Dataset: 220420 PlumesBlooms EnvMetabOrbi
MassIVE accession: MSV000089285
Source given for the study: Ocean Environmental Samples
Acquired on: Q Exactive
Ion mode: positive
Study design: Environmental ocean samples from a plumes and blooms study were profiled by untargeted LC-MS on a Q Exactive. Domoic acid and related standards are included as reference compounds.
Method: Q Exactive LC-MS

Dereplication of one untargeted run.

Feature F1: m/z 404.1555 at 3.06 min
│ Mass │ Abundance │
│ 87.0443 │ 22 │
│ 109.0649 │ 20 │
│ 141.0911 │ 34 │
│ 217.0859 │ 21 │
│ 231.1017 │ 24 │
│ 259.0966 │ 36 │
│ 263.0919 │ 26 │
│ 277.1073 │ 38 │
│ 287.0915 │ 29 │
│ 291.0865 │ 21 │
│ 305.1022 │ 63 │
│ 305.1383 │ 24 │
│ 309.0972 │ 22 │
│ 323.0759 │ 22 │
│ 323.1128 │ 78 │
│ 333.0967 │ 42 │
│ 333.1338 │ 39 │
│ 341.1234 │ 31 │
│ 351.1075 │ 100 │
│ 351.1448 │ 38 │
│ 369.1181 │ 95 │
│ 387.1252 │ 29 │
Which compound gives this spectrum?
C17H26NO10+; most likely C17H22O10 as [M+NH4]+. No structure assigned.
Annotated peaks: 87.0443: C4H7O2+; 109.0649: C7H9O+; 141.0911: C8H13O2+; 217.0859: C13H13O3+; 231.1017: C14H15O3+; 259.0966: C15H15O4+; 263.0919: C14H15O5+; 277.1073: C15H17O5+; 287.0915: C16H15O5+; 291.0865: C15H15O6+; 305.1022: C16H17O6+ (CH9NO4 lost); 309.0972: C15H17O7+ (C2H9NO3 lost); 323.0759: C15H15O8+ (C2H11NO2 lost); 323.1128: C16H19O7+ (CH7NO3 lost); 333.0967: C17H17O7+ (H9NO3 lost); 341.1234: C16H21O8+ (CH5NO2 lost); 351.1075: C17H19O8+ (2 H2O + NH3 lost); 369.1181: C17H21O9+ (H2O + NH3 lost)

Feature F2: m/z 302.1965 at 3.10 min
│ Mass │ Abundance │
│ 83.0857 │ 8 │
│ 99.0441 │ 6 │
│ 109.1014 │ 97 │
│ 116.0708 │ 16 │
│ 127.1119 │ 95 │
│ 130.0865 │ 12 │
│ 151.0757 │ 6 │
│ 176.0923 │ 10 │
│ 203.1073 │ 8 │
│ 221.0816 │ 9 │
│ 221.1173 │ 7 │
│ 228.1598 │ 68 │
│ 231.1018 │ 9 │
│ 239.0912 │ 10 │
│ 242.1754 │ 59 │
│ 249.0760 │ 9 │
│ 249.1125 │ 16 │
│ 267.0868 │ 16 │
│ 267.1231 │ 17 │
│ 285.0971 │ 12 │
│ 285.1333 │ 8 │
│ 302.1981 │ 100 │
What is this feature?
Composition C15H28NO5+; not identified further.
Annotated peaks: 83.0857: C6H11+; 99.0441: C5H7O2+; 109.1014: C8H13+; 116.0708: C5H10NO2+; 127.1119: C8H15O+; 130.0865: C6H12NO2+; 151.0757: C9H11O2+; 176.0923: C7H14NO4+; 203.1073: C13H15O2+ (C2H13NO3 lost); 221.1173: C13H17O3+ (C2H11NO2 lost); 228.1598: C12H22NO3+ (C3H6O2 lost); 242.1754: C13H24NO3+ (C2H4O2 lost); 302.1981: C15H28NO5+ precursor

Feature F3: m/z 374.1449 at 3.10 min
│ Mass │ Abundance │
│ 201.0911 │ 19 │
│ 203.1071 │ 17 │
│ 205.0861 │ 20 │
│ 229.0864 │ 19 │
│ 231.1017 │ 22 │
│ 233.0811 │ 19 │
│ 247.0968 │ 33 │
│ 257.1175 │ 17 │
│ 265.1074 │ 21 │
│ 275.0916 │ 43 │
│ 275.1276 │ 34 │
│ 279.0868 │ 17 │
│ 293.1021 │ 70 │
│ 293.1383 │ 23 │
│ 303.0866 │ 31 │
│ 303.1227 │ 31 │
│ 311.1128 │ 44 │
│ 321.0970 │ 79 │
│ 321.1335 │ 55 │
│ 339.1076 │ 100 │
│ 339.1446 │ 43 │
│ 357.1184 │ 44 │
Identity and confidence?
C16H24NO9+; most likely C16H20O9 as [M+NH4]+. No structure assigned.
Annotated peaks: 201.0911: C13H13O2+; 203.1071: C13H15O2+; 205.0861: C12H13O3+; 229.0864: C14H13O3+; 231.1017: C14H15O3+; 233.0811: C13H13O4+; 247.0968: C14H15O4+; 265.1074: C14H17O5+; 275.0916: C15H15O5+ (CH9NO4 lost); 279.0868: C14H15O6+ (C2H9NO3 lost); 293.1021: C15H17O6+ (CH7NO3 lost); 303.0866: C16H15O6+ (H9NO3 lost); 311.1128: C15H19O7+ (CH5NO2 lost); 321.0970: C16H17O7+ (2 H2O + NH3 lost); 339.1076: C16H19O8+ (H2O + NH3 lost); 357.1184: C16H21O9+ (NH3 lost)

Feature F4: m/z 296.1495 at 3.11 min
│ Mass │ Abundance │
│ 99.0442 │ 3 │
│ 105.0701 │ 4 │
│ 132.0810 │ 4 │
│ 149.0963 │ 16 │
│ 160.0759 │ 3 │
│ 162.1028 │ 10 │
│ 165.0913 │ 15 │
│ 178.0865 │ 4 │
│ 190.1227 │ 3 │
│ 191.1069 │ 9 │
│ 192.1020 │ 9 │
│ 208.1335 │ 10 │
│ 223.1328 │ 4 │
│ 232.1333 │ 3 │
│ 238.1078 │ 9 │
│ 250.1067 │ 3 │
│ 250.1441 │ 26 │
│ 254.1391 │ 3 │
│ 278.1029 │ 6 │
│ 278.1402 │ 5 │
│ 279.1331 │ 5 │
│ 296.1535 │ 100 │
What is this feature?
Unknown.

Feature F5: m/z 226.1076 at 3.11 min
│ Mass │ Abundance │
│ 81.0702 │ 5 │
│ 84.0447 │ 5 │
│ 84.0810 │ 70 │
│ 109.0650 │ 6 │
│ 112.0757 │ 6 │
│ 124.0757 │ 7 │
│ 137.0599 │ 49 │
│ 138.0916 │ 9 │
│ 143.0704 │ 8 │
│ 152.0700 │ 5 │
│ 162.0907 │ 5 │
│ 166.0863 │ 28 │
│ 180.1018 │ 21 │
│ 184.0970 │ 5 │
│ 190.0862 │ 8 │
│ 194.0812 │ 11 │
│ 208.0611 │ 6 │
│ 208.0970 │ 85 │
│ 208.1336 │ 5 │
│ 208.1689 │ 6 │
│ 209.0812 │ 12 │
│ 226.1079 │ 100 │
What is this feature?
C11H16NO4+; most likely C11H15NO4 as [M+H]+. No structure assigned.
Annotated peaks: 81.0702: C6H9+; 84.0447: C4H6NO+; 84.0810: C5H10N+; 109.0650: C7H9O+; 112.0757: C6H10NO+; 124.0757: C7H10NO+; 137.0599: C8H9O2+ (C3H7NO2 lost); 138.0916: C8H12NO+ (C3H4O3 lost); 143.0704: C7H11O3+ (C4H5NO lost); 152.0700: C8H10NO2+ (C3H6O2 lost); 162.0907: C10H12NO+ (CH2O2 + H2O lost); 166.0863: C9H12NO2+ (C2H4O2 lost); 180.1018: C10H14NO2+ (CH2O2 lost); 184.0970: C9H14NO3+ (C2H2O lost); 190.0862: C11H12NO2+ (2 H2O lost); 194.0812: C10H12NO3+ (CH4O lost); 208.0970: C11H14NO3+ (H2O lost); 209.0812: C11H13O4+ (NH3 lost); 226.1079: C11H16NO4+ precursor

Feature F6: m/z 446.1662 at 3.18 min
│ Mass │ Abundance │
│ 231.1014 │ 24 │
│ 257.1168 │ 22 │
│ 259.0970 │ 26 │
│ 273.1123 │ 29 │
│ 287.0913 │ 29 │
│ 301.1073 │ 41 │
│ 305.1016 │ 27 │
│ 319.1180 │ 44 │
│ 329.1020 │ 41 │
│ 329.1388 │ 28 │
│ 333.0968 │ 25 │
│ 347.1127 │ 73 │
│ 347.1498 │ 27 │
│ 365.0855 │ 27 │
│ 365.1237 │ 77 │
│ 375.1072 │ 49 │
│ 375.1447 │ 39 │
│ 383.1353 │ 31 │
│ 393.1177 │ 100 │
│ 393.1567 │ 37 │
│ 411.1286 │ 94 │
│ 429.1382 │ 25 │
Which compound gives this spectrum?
C19H28NO11+; most likely C19H24O11 as [M+NH4]+. No structure assigned.
Annotated peaks: 231.1014: C14H15O3+; 257.1168: C16H17O3+; 273.1123: C16H17O4+; 287.0913: C16H15O5+; 301.1073: C17H17O5+; 305.1016: C16H17O6+; 319.1180: C17H19O6+; 329.1020: C18H17O6+; 333.0968: C17H17O7+; 347.1127: C18H19O7+ (CH9NO4 lost); 365.1237: C18H21O8+ (CH7NO3 lost); 375.1072: C19H19O8+ (H9NO3 lost); 393.1177: C19H21O9+ (2 H2O + NH3 lost); 411.1286: C19H23O10+ (H2O + NH3 lost)

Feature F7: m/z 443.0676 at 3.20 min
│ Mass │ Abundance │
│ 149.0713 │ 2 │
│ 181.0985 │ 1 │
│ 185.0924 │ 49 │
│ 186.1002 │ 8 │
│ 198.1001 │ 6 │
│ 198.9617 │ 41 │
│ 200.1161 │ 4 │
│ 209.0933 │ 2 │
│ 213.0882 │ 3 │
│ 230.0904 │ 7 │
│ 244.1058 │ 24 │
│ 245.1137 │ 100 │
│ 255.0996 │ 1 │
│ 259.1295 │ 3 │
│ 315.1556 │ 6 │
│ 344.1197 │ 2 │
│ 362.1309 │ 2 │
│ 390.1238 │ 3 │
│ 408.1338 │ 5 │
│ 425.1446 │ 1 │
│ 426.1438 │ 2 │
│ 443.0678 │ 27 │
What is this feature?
Unknown.

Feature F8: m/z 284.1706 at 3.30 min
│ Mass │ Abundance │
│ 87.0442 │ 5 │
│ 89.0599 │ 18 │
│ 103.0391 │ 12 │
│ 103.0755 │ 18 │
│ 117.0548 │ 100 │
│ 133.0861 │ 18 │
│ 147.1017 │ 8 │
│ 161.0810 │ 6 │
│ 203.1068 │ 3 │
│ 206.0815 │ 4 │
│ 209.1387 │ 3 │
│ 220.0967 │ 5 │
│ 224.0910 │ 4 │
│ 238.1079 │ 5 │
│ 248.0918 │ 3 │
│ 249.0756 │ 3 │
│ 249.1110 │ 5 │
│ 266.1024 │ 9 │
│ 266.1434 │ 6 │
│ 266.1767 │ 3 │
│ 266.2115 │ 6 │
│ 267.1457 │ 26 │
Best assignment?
C11H26NO7+; most likely C11H22O7 as [M+NH4]+. No structure assigned. Likely class: Carboxylic acids and derivatives.
Annotated peaks: 87.0442: C4H7O2+; 89.0599: C4H9O2+; 103.0391: C4H7O3+; 103.0755: C5H11O2+; 117.0548: C5H9O3+; 147.1017: C7H15O3+

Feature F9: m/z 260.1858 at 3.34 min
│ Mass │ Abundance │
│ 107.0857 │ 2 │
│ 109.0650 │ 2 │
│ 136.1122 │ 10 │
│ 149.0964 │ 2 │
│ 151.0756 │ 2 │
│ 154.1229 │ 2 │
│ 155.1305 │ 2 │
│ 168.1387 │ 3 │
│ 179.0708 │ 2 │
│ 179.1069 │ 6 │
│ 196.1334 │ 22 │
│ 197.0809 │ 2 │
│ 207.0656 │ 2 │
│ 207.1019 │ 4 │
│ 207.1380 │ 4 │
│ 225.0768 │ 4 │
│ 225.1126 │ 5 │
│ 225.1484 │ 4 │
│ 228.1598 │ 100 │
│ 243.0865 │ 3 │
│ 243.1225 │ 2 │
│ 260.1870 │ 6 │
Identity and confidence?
Composition C13H26NO4+; not identified further.
Annotated peaks: 136.1122: C9H14N+; 179.1069: C11H15O2+ (C2H11NO2 lost); 196.1334: C11H18NO2+ (C2H8O2 lost); 228.1598: C12H22NO3+ (CH4O lost); 260.1870: C13H26NO4+ precursor

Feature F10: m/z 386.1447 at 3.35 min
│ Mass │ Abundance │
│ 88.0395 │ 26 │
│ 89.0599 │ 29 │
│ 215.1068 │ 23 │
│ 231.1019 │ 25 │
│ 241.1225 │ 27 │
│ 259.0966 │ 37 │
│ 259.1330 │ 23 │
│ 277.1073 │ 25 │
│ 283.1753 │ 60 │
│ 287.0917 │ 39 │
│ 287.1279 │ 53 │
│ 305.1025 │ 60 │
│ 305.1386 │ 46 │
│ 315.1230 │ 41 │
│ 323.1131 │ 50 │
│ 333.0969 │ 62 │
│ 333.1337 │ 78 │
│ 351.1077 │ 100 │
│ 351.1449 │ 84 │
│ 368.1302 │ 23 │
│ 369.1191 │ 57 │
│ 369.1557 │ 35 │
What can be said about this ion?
Composition C17H24NO9+; not identified further.
Annotated peaks: 89.0599: C4H9O2+; 215.1068: C14H15O2+; 231.1019: C14H15O3+; 241.1225: C16H17O2+; 259.0966: C15H15O4+; 259.1330: C16H19O3+; 277.1073: C15H17O5+; 287.0917: C16H15O5+ (CH9NO4 lost); 305.1025: C16H17O6+ (CH7NO3 lost); 323.1131: C16H19O7+ (CH5NO2 lost); 333.0969: C17H17O7+ (2 H2O + NH3 lost); 351.1077: C17H19O8+ (H2O + NH3 lost); 369.1191: C17H21O9+ (NH3 lost)

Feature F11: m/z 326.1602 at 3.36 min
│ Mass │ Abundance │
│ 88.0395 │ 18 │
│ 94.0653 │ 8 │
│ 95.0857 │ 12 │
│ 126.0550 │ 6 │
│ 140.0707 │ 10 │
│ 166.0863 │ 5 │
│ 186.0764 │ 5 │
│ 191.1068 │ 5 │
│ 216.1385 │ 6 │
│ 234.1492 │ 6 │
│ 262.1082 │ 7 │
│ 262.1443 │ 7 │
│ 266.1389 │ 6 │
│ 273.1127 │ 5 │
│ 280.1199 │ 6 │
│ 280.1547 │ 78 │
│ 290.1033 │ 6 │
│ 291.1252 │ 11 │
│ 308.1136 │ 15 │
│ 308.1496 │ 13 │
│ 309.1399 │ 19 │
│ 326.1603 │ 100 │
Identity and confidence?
C16H24NO6+; most likely C16H23NO6 as [M+H]+. No structure assigned.
Annotated peaks: 88.0395: C3H6NO2+; 94.0653: C6H8N+; 95.0857: C7H11+; 126.0550: C6H8NO2+; 140.0707: C7H10NO2+; 166.0863: C9H12NO2+; 186.0764: C8H12NO4+; 191.1068: C12H15O2+; 216.1385: C14H18NO+; 234.1492: C14H20NO2+ (C2H4O4 lost); 262.1082: C14H16NO4+ (C2H8O2 lost); 262.1443: C15H20NO3+ (CH2O2 + H2O lost); 266.1389: C14H20NO4+ (C2H4O2 lost); 273.1127: C16H17O4+ (2 H2O + NH3 lost); 280.1547: C15H22NO4+ (CH2O2 lost); 308.1496: C16H22NO5+ (H2O lost); 326.1603: C16H24NO6+ precursor

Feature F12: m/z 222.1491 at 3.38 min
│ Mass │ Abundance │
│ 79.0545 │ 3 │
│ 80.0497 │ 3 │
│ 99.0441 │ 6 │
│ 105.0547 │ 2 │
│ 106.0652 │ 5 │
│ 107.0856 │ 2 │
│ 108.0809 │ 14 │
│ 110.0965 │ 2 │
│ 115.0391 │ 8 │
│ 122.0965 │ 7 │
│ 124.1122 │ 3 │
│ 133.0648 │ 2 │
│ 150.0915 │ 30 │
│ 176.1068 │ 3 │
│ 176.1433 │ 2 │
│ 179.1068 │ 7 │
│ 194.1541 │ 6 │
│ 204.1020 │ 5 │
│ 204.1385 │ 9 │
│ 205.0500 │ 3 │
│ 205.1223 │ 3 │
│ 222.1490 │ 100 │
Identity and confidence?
Composition C13H20NO2+; not identified further.
Annotated peaks: 79.0545: C6H7+; 80.0497: C5H6N+; 99.0441: C5H7O2+; 106.0652: C7H8N+; 107.0856: C8H11+; 108.0809: C7H10N+; 110.0965: C7H12N+; 122.0965: C8H12N+; 124.1122: C8H14N+ (C5H6O2 lost); 133.0648: C9H9O+ (C4H11NO lost); 150.0915: C9H12NO+ (C4H8O lost); 176.1068: C11H14NO+ (C2H6O lost); 176.1433: C12H18N+ (CH2O2 lost); 179.1068: C11H15O2+ (C2H5N lost); 194.1541: C12H20NO+ (CO lost); 204.1385: C13H18NO+ (H2O lost); 205.1223: C13H17O2+ (NH3 lost); 222.1490: C13H20NO2+ precursor

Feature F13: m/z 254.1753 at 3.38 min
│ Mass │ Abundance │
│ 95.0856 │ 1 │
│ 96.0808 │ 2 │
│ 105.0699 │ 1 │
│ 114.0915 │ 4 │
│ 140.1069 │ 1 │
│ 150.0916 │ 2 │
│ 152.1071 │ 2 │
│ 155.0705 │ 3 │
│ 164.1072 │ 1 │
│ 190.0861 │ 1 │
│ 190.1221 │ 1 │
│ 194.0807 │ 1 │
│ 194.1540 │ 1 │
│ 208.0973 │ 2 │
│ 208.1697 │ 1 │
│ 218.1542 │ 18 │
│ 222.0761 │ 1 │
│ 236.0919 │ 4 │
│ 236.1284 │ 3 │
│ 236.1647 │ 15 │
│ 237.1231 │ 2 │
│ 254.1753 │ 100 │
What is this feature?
C14H24NO3+; most likely C14H23NO3 as [M+H]+. No structure assigned.
Annotated peaks: 95.0856: C7H11+; 96.0808: C6H10N+; 105.0699: C8H9+; 114.0915: C6H12NO+; 140.1069: C8H14NO+; 150.0916: C9H12NO+; 152.1071: C9H14NO+; 155.0705: C8H11O3+ (C6H13N lost); 164.1072: C10H14NO+ (C4H10O2 lost); 190.1221: C12H16NO+ (C2H8O2 lost); 194.1540: C12H20NO+ (C2H4O2 lost); 208.1697: C13H22NO+ (CH2O2 lost); 218.1542: C14H20NO+ (2 H2O lost); 236.1647: C14H22NO2+ (H2O lost); 254.1753: C14H24NO3+ precursor

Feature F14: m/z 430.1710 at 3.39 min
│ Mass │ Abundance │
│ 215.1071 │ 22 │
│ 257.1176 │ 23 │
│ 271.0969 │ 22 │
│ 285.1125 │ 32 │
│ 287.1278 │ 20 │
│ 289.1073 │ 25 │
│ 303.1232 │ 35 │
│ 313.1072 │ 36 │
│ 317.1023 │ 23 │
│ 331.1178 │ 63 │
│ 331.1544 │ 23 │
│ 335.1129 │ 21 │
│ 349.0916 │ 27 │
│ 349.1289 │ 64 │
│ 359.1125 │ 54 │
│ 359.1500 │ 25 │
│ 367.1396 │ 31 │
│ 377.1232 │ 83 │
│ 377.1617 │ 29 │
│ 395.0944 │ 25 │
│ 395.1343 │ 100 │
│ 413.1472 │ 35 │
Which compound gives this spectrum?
C19H28NO10+; most likely C19H24O10 as [M+NH4]+. No structure assigned.
Annotated peaks: 215.1071: C14H15O2+; 257.1176: C16H17O3+; 271.0969: C16H15O4+; 285.1125: C17H17O4+; 287.1278: C17H19O4+; 289.1073: C16H17O5+; 303.1232: C17H19O5+; 313.1072: C18H17O5+; 317.1023: C17H17O6+; 331.1178: C18H19O6+ (CH9NO4 lost); 335.1129: C17H19O7+ (C2H9NO3 lost); 349.0916: C17H17O8+ (C2H11NO2 lost); 349.1289: C18H21O7+ (CH7NO3 lost); 359.1125: C19H19O7+ (H9NO3 lost); 367.1396: C18H23O8+ (CH5NO2 lost); 377.1232: C19H21O8+ (2 H2O + NH3 lost); 395.1343: C19H23O9+ (H2O + NH3 lost)

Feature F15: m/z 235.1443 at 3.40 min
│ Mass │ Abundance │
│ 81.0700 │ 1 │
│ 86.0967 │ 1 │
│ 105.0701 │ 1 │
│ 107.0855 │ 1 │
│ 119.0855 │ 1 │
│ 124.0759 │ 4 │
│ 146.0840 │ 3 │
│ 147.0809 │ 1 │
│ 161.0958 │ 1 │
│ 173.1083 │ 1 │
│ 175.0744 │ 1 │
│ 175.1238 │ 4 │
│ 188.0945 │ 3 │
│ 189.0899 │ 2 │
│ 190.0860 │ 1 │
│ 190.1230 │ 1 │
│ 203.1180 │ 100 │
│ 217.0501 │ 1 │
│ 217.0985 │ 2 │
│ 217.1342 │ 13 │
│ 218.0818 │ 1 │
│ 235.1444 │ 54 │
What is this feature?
C13H19N2O2+; most likely C13H18N2O2 as [M+H]+. No structure assigned.
Annotated peaks: 175.1238: C11H15N2+ (C2H4O2 lost); 203.1180: C12H15N2O+ (CH4O lost); 217.1342: C13H17N2O+ (H2O lost); 235.1444: C13H19N2O2+ precursor

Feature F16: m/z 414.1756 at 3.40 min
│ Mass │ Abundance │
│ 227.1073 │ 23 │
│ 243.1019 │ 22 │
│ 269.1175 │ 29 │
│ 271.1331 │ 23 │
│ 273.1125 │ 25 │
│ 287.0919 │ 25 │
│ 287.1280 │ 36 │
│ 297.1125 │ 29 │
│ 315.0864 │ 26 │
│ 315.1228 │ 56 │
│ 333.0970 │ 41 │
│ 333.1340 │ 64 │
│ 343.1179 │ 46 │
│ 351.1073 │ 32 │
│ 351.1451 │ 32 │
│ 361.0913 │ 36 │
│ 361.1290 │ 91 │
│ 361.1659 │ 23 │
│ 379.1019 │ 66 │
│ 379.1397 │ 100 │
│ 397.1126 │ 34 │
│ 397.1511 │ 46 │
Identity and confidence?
C19H28NO9+; most likely C19H24O9 as [M+NH4]+. No structure assigned.
Annotated peaks: 227.1073: C15H15O2+; 269.1175: C17H17O3+; 271.1331: C17H19O3+; 273.1125: C16H17O4+; 287.0919: C16H15O5+; 287.1280: C17H19O4+; 297.1125: C18H17O4+; 315.0864: C17H15O6+ (C2H13NO3 lost); 315.1228: C18H19O5+ (CH9NO4 lost); 333.0970: C17H17O7+ (C2H11NO2 lost); 333.1340: C18H21O6+ (CH7NO3 lost); 343.1179: C19H19O6+ (H9NO3 lost); 351.1073: C17H19O8+ (C2H9NO lost); 351.1451: C18H23O7+ (CH5NO2 lost); 361.1290: C19H21O7+ (2 H2O + NH3 lost); 379.1397: C19H23O8+ (H2O + NH3 lost)

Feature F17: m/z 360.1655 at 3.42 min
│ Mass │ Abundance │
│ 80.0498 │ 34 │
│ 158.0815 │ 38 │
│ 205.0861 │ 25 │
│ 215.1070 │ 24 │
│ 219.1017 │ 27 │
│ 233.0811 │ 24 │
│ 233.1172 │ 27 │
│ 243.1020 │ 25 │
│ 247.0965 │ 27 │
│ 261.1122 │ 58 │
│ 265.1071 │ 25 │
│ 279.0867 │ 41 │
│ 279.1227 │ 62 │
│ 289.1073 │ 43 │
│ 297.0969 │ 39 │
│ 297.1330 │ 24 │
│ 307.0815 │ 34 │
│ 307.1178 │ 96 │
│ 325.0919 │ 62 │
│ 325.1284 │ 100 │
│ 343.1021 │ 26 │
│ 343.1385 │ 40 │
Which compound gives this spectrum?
Composition C16H26NO8+; not identified further.
Annotated peaks: 158.0815: C7H12NO3+; 215.1070: C14H15O2+; 219.1017: C13H15O3+; 233.0811: C13H13O4+; 233.1172: C14H17O3+; 243.1020: C15H15O3+; 247.0965: C14H15O4+; 261.1122: C15H17O4+ (CH9NO4 lost); 265.1071: C14H17O5+ (C2H9NO3 lost); 279.0867: C14H15O6+ (C2H11NO2 lost); 279.1227: C15H19O5+ (CH7NO3 lost); 289.1073: C16H17O5+ (H9NO3 lost); 297.0969: C14H17O7+ (C2H9NO lost); 297.1330: C15H21O6+ (CH5NO2 lost); 307.1178: C16H19O6+ (2 H2O + NH3 lost); 325.1284: C16H21O7+ (H2O + NH3 lost); 343.1385: C16H23O8+ (NH3 lost)

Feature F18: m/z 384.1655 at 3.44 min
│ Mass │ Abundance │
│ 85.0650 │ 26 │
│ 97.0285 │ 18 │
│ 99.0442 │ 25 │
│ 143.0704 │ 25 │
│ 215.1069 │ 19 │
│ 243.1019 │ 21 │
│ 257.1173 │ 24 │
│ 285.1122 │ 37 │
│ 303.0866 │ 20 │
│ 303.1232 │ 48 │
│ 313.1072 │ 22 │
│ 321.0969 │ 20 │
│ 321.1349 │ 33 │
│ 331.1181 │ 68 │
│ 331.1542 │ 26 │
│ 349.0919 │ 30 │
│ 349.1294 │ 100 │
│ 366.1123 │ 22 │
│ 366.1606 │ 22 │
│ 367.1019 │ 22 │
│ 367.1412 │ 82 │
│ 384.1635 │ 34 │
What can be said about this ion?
C18H26NO8+; most likely C18H22O8 as [M+NH4]+. No structure assigned.
Annotated peaks: 85.0650: C5H9O+; 97.0285: C5H5O2+; 99.0442: C5H7O2+; 143.0704: C7H11O3+; 215.1069: C14H15O2+; 243.1019: C15H15O3+; 257.1173: C16H17O3+; 285.1122: C17H17O4+ (CH9NO4 lost); 303.0866: C16H15O6+ (C2H11NO2 lost); 303.1232: C17H19O5+ (CH7NO3 lost); 313.1072: C18H17O5+ (H9NO3 lost); 321.0969: C16H17O7+ (C2H9NO lost); 331.1181: C18H19O6+ (2 H2O + NH3 lost); 349.1294: C18H21O7+ (H2O + NH3 lost); 384.1635: C18H26NO8+ precursor

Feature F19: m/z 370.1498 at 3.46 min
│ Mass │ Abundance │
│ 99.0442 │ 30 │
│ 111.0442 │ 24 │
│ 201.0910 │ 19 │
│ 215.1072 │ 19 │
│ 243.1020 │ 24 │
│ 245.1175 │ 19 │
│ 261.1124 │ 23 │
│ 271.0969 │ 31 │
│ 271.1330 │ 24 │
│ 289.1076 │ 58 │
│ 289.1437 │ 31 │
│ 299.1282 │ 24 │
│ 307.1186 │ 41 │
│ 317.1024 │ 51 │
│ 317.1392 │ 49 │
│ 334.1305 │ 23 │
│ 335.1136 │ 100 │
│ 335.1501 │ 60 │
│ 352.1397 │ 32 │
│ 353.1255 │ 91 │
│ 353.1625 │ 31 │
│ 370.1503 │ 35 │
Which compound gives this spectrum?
Composition C17H24NO8+; not identified further.
Annotated peaks: 99.0442: C5H7O2+; 111.0442: C6H7O2+; 201.0910: C13H13O2+; 215.1072: C14H15O2+; 243.1020: C15H15O3+; 245.1175: C15H17O3+; 261.1124: C15H17O4+; 271.0969: C16H15O4+ (CH9NO4 lost); 289.1076: C16H17O5+ (CH7NO3 lost); 307.1186: C16H19O6+ (CH5NO2 lost); 317.1024: C17H17O6+ (2 H2O + NH3 lost); 335.1136: C17H19O7+ (H2O + NH3 lost); 352.1397: C17H22NO7+ (H2O lost); 370.1503: C17H24NO8+ precursor

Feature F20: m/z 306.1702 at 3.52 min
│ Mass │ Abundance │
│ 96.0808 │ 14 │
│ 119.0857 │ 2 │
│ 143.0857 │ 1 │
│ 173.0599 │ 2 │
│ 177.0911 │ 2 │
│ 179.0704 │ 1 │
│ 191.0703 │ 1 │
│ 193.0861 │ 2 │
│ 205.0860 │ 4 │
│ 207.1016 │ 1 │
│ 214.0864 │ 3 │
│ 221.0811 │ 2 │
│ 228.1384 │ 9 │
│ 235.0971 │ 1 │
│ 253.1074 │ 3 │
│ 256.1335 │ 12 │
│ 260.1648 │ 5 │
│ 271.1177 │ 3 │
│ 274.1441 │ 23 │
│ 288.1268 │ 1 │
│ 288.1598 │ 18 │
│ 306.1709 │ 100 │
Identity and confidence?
C17H24NO4+; most likely C17H23NO4 as [M+H]+. No structure assigned.
Annotated peaks: 96.0808: C6H10N+; 119.0857: C9H11+; 143.0857: C11H11+; 173.0599: C11H9O2+; 177.0911: C11H13O2+; 179.0704: C10H11O3+; 191.0703: C11H11O3+; 193.0861: C11H13O3+; 205.0860: C12H13O3+; 207.1016: C12H15O3+ (C5H9NO lost); 221.0811: C12H13O4+ (C5H11N lost); 228.1384: C15H18NO+ (C2H6O3 lost); 235.0971: C13H15O4+ (C4H9N lost); 256.1335: C16H18NO2+ (CH6O2 lost); 260.1648: C16H22NO2+ (CH2O2 lost); 274.1441: C16H20NO3+ (CH4O lost); 288.1598: C17H22NO3+ (H2O lost); 306.1709: C17H24NO4+ precursor

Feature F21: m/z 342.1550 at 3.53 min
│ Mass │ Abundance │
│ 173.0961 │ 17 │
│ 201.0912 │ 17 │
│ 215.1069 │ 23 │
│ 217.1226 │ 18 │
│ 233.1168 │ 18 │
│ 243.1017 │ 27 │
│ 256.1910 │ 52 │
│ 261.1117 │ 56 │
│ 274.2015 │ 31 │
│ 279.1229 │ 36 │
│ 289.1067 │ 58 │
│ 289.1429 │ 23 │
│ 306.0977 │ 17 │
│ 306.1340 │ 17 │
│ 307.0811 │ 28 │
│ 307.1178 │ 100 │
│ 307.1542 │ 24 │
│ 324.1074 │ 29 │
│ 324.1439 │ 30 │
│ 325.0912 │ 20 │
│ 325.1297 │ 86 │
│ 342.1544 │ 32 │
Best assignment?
Composition C16H24NO7+; not identified further.
Annotated peaks: 173.0961: C12H13O+; 201.0912: C13H13O2+; 215.1069: C14H15O2+; 217.1226: C14H17O2+; 233.1168: C14H17O3+; 243.1017: C15H15O3+ (CH9NO4 lost); 261.1117: C15H17O4+ (CH7NO3 lost); 279.1229: C15H19O5+ (CH5NO2 lost); 289.1067: C16H17O5+ (2 H2O + NH3 lost); 306.1340: C16H20NO5+ (2 H2O lost); 307.1178: C16H19O6+ (H2O + NH3 lost); 324.1439: C16H22NO6+ (H2O lost); 342.1544: C16H24NO7+ precursor

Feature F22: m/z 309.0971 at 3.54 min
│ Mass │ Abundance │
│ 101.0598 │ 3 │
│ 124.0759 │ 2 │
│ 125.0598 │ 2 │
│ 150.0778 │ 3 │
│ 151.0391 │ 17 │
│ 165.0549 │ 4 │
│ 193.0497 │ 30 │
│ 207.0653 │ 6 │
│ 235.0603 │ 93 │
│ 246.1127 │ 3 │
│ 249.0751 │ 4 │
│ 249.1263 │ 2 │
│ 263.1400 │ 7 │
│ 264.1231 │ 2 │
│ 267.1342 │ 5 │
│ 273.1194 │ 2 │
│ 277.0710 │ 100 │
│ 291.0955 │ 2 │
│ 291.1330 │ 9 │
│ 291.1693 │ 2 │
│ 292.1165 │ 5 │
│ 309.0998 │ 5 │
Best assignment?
C15H17O7+; most likely C15H16O7 as [M+H]+. No structure assigned.
Annotated peaks: 151.0391: C8H7O3+; 165.0549: C9H9O3+; 193.0497: C10H9O4+; 207.0653: C11H11O4+; 235.0603: C12H11O5+ (C3H6O2 lost); 277.0710: C14H13O6+ (CH4O lost); 309.0998: C15H17O7+ precursor

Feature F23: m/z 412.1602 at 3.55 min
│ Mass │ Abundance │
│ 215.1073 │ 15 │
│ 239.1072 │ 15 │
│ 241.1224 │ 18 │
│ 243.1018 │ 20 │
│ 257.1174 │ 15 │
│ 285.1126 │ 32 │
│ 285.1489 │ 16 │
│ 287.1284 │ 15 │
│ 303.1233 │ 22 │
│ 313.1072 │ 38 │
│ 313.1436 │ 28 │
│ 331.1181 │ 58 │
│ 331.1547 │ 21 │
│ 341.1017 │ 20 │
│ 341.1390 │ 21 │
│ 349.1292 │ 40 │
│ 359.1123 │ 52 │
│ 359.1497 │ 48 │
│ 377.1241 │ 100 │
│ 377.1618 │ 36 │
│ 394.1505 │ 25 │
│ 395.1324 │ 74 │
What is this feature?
Composition C19H26NO9+; not identified further.
Annotated peaks: 215.1073: C14H15O2+; 239.1072: C16H15O2+; 241.1224: C16H17O2+; 243.1018: C15H15O3+; 257.1174: C16H17O3+; 285.1126: C17H17O4+; 285.1489: C18H21O3+; 287.1284: C17H19O4+; 303.1233: C17H19O5+; 313.1072: C18H17O5+ (CH9NO4 lost); 331.1181: C18H19O6+ (CH7NO3 lost); 341.1017: C19H17O6+ (H9NO3 lost); 349.1292: C18H21O7+ (CH5NO2 lost); 359.1123: C19H19O7+ (2 H2O + NH3 lost); 377.1241: C19H21O8+ (H2O + NH3 lost); 394.1505: C19H24NO8+ (H2O lost)

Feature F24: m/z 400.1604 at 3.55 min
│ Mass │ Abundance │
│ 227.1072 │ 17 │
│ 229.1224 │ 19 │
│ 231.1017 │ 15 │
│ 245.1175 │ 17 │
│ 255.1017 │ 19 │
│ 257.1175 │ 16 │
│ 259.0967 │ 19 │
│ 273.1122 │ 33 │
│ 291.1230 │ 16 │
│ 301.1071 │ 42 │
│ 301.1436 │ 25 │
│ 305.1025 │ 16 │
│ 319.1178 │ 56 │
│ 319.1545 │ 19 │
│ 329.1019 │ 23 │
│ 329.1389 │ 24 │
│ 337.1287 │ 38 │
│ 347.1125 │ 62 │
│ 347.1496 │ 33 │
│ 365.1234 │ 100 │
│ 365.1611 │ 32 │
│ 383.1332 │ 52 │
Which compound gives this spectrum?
Composition C18H26NO9+; not identified further.
Annotated peaks: 227.1072: C15H15O2+; 229.1224: C15H17O2+; 231.1017: C14H15O3+; 245.1175: C15H17O3+; 255.1017: C16H15O3+; 257.1175: C16H17O3+; 259.0967: C15H15O4+; 273.1122: C16H17O4+; 291.1230: C16H19O5+; 301.1071: C17H17O5+ (CH9NO4 lost); 305.1025: C16H17O6+ (C2H9NO3 lost); 319.1178: C17H19O6+ (CH7NO3 lost); 329.1019: C18H17O6+ (H9NO3 lost); 337.1287: C17H21O7+ (CH5NO2 lost); 347.1125: C18H19O7+ (2 H2O + NH3 lost); 365.1234: C18H21O8+ (H2O + NH3 lost); 383.1332: C18H23O9+ (NH3 lost)

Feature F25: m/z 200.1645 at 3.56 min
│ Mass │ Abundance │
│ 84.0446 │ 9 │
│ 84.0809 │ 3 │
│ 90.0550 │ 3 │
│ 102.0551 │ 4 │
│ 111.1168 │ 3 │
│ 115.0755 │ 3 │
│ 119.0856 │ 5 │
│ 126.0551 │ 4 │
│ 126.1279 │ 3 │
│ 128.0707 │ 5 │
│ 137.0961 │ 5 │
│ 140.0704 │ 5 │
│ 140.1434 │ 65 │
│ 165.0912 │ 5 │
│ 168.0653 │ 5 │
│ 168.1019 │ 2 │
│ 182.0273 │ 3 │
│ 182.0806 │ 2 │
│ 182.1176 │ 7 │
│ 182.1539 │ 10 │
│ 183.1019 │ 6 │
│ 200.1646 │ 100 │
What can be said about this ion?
Composition C11H22NO2+; not identified further.
Annotated peaks: 84.0446: C4H6NO+; 84.0809: C5H10N+; 90.0550: C3H8NO2+; 102.0551: C4H8NO2+ (C7H14 lost); 115.0755: C6H11O2+ (C5H11N lost); 119.0856: C9H11+ (C2H11NO2 lost); 128.0707: C6H10NO2+ (C5H12 lost); 137.0961: C9H13O+ (C2H9NO lost); 140.1434: C9H18N+ (C2H4O2 lost); 182.1539: C11H20NO+ (H2O lost); 200.1646: C11H22NO2+ precursor
